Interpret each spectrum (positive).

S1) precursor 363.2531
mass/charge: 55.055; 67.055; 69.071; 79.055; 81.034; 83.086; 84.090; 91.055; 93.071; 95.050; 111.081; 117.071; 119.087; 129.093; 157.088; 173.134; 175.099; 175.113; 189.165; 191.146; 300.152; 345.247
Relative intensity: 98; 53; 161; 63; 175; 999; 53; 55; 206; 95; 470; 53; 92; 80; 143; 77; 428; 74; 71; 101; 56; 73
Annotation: Composition C22H35O4+; not identified further. Another ion of the same compound would help confirm this. tR 3.8 min.
Peak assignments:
55.055 C4H7+
67.055 C5H7+
69.071 C5H9+
79.055 C6H7+
81.034 C5H5O+
83.086 C6H11+
91.055 C7H7+
93.071 C7H9+
95.050 C6H7O+
111.081 C7H11O+
117.071 C9H9+
119.087 C9H11+
175.113 C12H15O+
189.165 C14H21+

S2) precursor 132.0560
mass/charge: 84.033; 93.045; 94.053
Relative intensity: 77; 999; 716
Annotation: Tentative composition C7H6N3+. tR 0.1 min.
Peak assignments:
93.045 C5H5N2+

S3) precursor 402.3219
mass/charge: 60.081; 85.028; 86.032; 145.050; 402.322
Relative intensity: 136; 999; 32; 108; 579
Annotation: Lipid: CAR 15:0;O (C22H43NO5, [M+H]+). tR 4.8 min.
Peak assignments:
60.081 C3H10N+
85.028 C4H5O2+
145.050 C6H9O4+
402.322 C22H44NO5+ (precursor)

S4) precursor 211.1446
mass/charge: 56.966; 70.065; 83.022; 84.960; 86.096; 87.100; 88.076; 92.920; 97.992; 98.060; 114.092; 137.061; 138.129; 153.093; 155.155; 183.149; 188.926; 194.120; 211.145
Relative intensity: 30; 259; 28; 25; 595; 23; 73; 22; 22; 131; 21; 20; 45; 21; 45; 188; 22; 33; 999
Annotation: Level 2: Cyclo(proline-leucine) | C11H18N2O2 | [M+H]+ | C1CCC2C(=O)NC(CC(C)C)C(=O)N12 Stereochemistry is not determined. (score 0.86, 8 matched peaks). tR 2.2 min.
Peak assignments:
70.065 C4H8N+
86.096 C5H12N+
98.060 C5H8NO+
114.092 C6H12NO+
138.129 C9H16N+
155.155 C9H19N2+
183.149 C10H19N2O+
211.145 C11H19N2O2+ (precursor)

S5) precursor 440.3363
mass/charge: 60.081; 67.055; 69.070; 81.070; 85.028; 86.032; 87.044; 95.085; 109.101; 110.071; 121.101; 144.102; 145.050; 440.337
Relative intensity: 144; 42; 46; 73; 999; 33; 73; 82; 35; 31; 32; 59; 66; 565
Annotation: CAR 18:2;O, C25H45NO5, [M+H]+; acylcarnitine by its class-specific fragments. tR 4.9 min.
Peak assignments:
60.081 C3H10N+
67.055 C5H7+
69.070 C5H9+
81.070 C6H9+
85.028 C4H5O2+
87.044 C4H7O2+
95.085 C7H11+
144.102 C7H14NO2+
145.050 C6H9O4+
440.337 C25H46NO5+ (precursor)

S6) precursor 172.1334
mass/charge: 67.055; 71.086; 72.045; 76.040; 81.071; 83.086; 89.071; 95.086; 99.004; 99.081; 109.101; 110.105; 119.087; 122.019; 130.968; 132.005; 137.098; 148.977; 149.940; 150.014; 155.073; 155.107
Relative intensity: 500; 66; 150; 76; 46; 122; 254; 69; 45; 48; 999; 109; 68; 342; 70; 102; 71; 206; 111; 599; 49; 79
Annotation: Likely formula C9H14O2 ([M+NH4]+, ion C9H18NO2+). tR 2.3 min.
Peak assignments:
67.055 C5H7+
71.086 C5H11+
81.071 C6H9+
83.086 C6H11+
95.086 C7H11+
99.081 C6H11O+
109.101 C8H13+
119.087 C9H11+
155.107 C9H15O2+

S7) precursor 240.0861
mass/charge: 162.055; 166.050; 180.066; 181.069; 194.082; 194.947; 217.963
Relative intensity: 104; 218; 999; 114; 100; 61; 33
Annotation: Composition C11H14NO5+; not identified further. tR 2.7 min.
Peak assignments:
162.055 C9H8NO2+
166.050 C8H8NO3+
180.066 C9H10NO3+
194.082 C10H12NO3+

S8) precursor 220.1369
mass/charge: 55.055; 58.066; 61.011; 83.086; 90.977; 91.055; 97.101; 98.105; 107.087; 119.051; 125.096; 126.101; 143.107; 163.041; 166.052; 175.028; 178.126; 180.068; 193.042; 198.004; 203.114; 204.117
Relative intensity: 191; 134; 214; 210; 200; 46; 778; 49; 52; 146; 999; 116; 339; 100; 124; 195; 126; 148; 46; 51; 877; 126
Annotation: Composition C10H22NO2S+; not identified further. tR 2.8 min.
Peak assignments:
55.055 C4H7+
58.066 C3H8N+
61.011 C2H5S+
83.086 C6H11+
91.055 C7H7+
97.101 C7H13+
107.087 C8H11+
125.096 C8H13O+
143.107 C8H15O2+
178.126 C8H20NOS+

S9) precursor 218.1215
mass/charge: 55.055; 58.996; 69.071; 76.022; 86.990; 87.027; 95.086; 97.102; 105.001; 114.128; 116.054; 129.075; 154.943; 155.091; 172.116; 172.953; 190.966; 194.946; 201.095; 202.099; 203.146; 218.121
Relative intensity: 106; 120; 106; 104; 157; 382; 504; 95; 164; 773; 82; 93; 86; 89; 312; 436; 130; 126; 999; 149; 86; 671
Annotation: Likely formula C10H19NO2S ([M+H]+, ion C10H20NO2S+). tR 3.0 min.
Structure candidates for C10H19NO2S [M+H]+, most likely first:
2-hexyl-1,3-thiazolidine-4-carboxylic acid, CCCCCCC1NC(C(=O)O)CS1: 0.38
none of these: 0.62
Peak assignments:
55.055 C4H7+
58.996 C2H3S+
69.071 C5H9+
76.022 C2H6NS+
86.990 C3H3OS+
87.027 C4H7S+
95.086 C7H11+
97.102 C7H13+
105.001 C3H5O2S+
114.128 C7H16N+
116.054 C5H10NS+
172.116 C9H18NS+
201.095 C10H17O2S+
218.121 C10H20NO2S+ (precursor)

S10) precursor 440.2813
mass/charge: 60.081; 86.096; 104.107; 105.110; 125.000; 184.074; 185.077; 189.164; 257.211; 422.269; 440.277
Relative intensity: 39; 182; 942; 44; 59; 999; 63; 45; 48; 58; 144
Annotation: LPC 12:0, C20H42NO7P, [M+H]+ (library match). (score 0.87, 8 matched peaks). tR 4.4 min.
Peak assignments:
86.096 C5H12N+
104.107 C5H14NO+
125.000 C2H6O4P+
184.074 C5H15NO4P+
257.211 C15H29O3+
440.277 C20H43NO7P+ (precursor)

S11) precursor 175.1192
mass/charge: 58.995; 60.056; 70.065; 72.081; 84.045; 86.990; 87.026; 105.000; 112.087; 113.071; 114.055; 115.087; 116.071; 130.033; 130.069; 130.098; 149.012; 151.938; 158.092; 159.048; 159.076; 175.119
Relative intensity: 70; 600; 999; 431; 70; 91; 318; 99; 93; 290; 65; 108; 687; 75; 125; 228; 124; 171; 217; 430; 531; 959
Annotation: Composition C6H15N4O2+; not identified further. Likely class: Carboxylic acids and derivatives. Possibly formed in the source. tR 0.7 min.
Peak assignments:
70.065 C4H8N+
72.081 C4H10N+
84.045 C4H6NO+
112.087 C5H10N3+
113.071 C5H9N2O+
114.055 C5H8NO2+
115.087 C5H11N2O+
116.071 C5H10NO2+
130.098 C5H12N3O+
158.092 C6H12N3O2+
175.119 C6H15N4O2+ (precursor)

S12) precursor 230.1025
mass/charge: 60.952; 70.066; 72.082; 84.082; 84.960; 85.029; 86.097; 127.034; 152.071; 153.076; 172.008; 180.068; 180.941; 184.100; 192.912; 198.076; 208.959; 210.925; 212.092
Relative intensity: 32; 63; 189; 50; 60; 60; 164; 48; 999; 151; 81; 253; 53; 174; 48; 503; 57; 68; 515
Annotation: Likely formula C10H15NO5 ([M+H]+, ion C10H16NO5+). tR 1.8 min.
Peak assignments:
70.066 C4H8N+
72.082 C4H10N+
84.082 C5H10N+
85.029 C4H5O2+
86.097 C5H12N+
152.071 C8H10NO2+
198.076 C9H12NO4+
212.092 C10H14NO4+

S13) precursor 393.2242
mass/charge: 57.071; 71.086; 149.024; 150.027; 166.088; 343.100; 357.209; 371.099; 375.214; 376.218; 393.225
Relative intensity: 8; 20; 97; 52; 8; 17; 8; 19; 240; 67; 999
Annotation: Likely formula C20H34O6 ([M+Na]+, ion C20H34NaO6+). tR 3.3 min.
Structure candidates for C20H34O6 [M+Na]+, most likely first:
6-keto-PGF1a, CCCCCC(O)C=CC1C(O)CC(O)C1CC(=O)CCCCC(=O)O: 0.30
19R-Hydroxy-PGE1, CC(O)CCCC(O)C=CC1C(O)CC(=O)C1CCCCCCC(=O)O: 0.08
CC1(O)CC23CC1CCC2C(C)(O)C1CC(O)C(C)(C)C1(O)C(O)C3O: 0.07
grayanotoxin III, CC1(O)CC23CC(O)C4(O)C(CC(O)C4(C)C)C(C)(O)C2CCC1C3O: 0.05
19-hydroxyprostaglandin H1, CC(O)CCCC(O)C=CC1C2CC(OO2)C1CCCCCCC(=O)O: 0.03
none of these: 0.47
Peak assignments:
71.086 C5H11+
149.024 C8H5O3+
375.214 C20H32NaO5+
393.225 C20H34NaO6+ (precursor)

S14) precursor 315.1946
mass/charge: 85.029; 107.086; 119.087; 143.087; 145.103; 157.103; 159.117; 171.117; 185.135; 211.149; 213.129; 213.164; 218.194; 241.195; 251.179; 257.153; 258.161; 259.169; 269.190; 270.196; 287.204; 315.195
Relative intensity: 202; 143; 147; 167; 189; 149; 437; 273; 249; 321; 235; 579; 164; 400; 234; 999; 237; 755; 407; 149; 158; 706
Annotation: Composition C20H27O3+; not identified further. tR 4.4 min.
Peak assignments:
85.029 C4H5O2+
107.086 C8H11+
119.087 C9H11+
159.117 C12H15+
171.117 C13H15+
211.149 C16H19+
213.129 C15H17O+
213.164 C16H21+
241.195 C18H25+
251.179 C19H23+
257.153 C17H21O2+
259.169 C17H23O2+
269.190 C19H25O+
315.195 C20H27O3+ (precursor)

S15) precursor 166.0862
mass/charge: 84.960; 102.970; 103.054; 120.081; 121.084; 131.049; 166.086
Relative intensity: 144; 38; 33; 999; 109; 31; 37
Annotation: Composition C9H12NO2+; not identified further. tR 0.8 min.
Peak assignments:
120.081 C8H10N+
166.086 C9H12NO2+ (precursor)

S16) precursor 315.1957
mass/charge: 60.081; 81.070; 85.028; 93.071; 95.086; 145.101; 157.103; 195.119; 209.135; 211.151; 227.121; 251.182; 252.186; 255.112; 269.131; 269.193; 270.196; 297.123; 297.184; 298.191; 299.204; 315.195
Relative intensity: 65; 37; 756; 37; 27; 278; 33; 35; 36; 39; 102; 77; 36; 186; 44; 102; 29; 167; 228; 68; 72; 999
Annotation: Composition C20H27O3+; not identified further. tR 3.9 min.
Structure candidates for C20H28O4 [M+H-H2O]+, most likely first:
CC(C)(O)c1ccc2c(c1)C(O)CC1C(C)(C(=O)O)CCCC21C: 0.18
CC(C)(O)c1ccc2c(c1)CCC1C(C)(C(=O)O)CCC(O)C21C: 0.03
none of these: 0.79
Peak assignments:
81.070 C6H9+
85.028 C4H5O2+
93.071 C7H9+
145.101 C11H13+
157.103 C12H13+
297.184 C20H25O2+
315.195 C20H27O3+ (precursor)

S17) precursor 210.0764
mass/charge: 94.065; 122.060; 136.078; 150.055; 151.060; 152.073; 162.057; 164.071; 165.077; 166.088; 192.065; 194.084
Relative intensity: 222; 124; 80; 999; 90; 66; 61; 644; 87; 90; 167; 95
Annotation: Composition C10H12NO4+; not identified further. tR 2.3 min.
Peak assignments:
94.065 C6H8N+
122.060 C7H8NO+
150.055 C8H8NO2+
164.071 C9H10NO2+
192.065 C10H10NO3+

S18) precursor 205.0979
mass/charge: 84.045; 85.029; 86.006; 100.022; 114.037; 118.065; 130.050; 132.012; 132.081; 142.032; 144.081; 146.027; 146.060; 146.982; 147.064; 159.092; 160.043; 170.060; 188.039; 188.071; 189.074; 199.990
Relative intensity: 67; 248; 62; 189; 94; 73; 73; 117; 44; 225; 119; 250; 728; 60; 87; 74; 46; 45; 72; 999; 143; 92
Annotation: Likely formula C11H12N2O2 ([M+H]+, ion C11H13N2O2+). tR 0.9 min.
Structure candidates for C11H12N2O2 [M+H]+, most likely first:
Tryptophan, NC(Cc1c[nH]c2ccccc12)C(=O)O: 0.28
2-(1H-indol-3-ylmethylamino)acetic acid, O=C(O)CNCc1c[nH]c2ccccc12: 0.15
none of these: 0.57
Peak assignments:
84.045 C4H6NO+
85.029 C4H5O2+
118.065 C8H8N+
132.081 C9H10N+
144.081 C10H10N+
146.060 C9H8NO+
159.092 C10H11N2+
170.060 C11H8NO+
188.071 C11H10NO2+

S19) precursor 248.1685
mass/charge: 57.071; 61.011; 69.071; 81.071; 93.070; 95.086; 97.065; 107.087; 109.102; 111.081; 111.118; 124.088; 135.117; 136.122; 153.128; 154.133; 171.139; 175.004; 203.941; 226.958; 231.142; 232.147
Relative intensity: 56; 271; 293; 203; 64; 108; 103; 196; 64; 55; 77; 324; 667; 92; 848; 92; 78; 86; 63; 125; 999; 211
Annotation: Composition C12H26NO2S+; not identified further. tR 3.6 min.
Peak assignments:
57.071 C4H9+
61.011 C2H5S+
69.071 C5H9+
81.071 C6H9+
93.070 C7H9+
95.086 C7H11+
97.065 C6H9O+
107.087 C8H11+
109.102 C8H13+
111.081 C7H11O+
111.118 C8H15+
135.117 C10H15+
153.128 C10H17O+
171.139 C10H19O2+
231.142 C12H23O2S+

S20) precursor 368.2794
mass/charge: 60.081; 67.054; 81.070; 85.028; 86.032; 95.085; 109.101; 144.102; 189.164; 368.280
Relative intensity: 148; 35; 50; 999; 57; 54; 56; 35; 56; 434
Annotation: Fragments are those of a acylcarnitine. Mass fits CAR 14:2, C21H37NO4, as [M+H]+. The chain is known only by its carbons and double bonds. tR 4.7 min.
Peak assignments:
60.081 C3H10N+
81.070 C6H9+
85.028 C4H5O2+
95.085 C7H11+
109.101 C8H13+
189.164 C14H21+
368.280 C21H38NO4+ (precursor)

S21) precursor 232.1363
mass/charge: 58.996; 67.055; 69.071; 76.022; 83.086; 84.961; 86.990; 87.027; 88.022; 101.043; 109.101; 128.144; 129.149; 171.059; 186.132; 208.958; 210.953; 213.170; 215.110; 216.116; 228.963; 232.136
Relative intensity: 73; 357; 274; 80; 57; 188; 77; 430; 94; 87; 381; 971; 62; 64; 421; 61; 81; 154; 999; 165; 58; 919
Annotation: Likely formula C11H21NO2S ([M+H]+, ion C11H22NO2S+). tR 3.5 min.
Structure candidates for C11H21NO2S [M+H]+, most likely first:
2-heptyl-1,3-thiazolidine-4-carboxylic acid, CCCCCCCC1NC(C(=O)O)CS1: 0.52
2-heptan-3-yl-1,3-thiazolidine-4-carboxylic acid, CCCCC(CC)C1NC(C(=O)O)CS1: 0.06
none of these: 0.42
Peak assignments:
58.996 C2H3S+
67.055 C5H7+
69.071 C5H9+
76.022 C2H6NS+
83.086 C6H11+
86.990 C3H3OS+
87.027 C4H7S+
88.022 C3H6NS+
101.043 C5H9S+
109.101 C8H13+
128.144 C8H18N+
186.132 C10H20NS+
215.110 C11H19O2S+
232.136 C11H22NO2S+ (precursor)

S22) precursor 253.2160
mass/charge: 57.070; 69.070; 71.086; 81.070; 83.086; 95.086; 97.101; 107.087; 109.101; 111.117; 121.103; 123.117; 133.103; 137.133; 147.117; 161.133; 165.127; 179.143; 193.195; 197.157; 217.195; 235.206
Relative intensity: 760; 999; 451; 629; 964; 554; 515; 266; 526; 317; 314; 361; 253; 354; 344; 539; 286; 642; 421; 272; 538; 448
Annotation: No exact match. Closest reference: 12-Hydroxy lauric acid, O=C(O)CCCCCCCCCCCO ([M+H-H2O]+ 199.1693), shifted by +54.0470 (+C4H6). Ion formula C16H29O2+. The formula is firmer than the structure. tR 4.7 min.
Peak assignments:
57.070 C4H9+
69.070 C5H9+
71.086 C5H11+
81.070 C6H9+
83.086 C6H11+
95.086 C7H11+
97.101 C7H13+
107.087 C8H11+
109.101 C8H13+
111.117 C8H15+
123.117 C9H15+
137.133 C10H17+
165.127 C11H17O+
179.143 C12H19O+
193.195 C14H25+
217.195 C16H25+
235.206 C16H27O+

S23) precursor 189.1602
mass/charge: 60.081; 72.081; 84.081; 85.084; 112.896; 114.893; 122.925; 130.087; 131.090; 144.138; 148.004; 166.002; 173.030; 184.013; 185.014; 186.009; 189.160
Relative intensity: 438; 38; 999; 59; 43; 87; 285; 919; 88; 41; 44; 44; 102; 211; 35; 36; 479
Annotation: Composition C9H21N2O2+; not identified further. Likely class: Carboxylic acids and derivatives. tR 0.3 min.
Peak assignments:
60.081 C3H10N+
84.081 C5H10N+
130.087 C6H12NO2+
144.138 C8H18NO+
189.160 C9H21N2O2+ (precursor)

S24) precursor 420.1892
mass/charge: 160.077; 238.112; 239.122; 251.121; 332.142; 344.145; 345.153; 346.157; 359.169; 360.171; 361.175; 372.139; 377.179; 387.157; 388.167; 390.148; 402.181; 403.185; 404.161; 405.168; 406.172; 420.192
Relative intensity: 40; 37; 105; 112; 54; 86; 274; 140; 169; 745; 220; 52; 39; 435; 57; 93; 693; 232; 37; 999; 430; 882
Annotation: Likely formula C24H25N3O4 ([M+H]+, ion C24H26N3O4+). Likely class: Tetrapyrroles and derivatives. tR 4.8 min.
Peak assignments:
160.077 C10H10NO+
332.142 C20H18N3O2+
346.157 C21H20N3O2+
360.171 C22H22N3O2+
388.167 C23H22N3O3+
390.148 C22H20N3O4+
402.181 C24H24N3O3+
420.192 C24H26N3O4+ (precursor)

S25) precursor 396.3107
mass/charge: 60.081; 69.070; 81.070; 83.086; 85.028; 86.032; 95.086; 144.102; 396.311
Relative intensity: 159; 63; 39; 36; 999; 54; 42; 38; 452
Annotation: Composition C23H42NO4+; not identified further. tR 5.0 min.
Peak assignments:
60.081 C3H10N+
69.070 C5H9+
85.028 C4H5O2+
95.086 C7H11+
396.311 C23H42NO4+ (precursor)

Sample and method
Organism: Mus musculus
Instrument: Q-Exactive
Preparation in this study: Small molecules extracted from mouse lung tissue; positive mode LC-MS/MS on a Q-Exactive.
Material: lung tissue
Medium: high-fat diet
Genotype: LDLR knockout
Method: positive mode LC-MS/MS, Q-Exactive
Title: Mouse Lung Tissue Extract
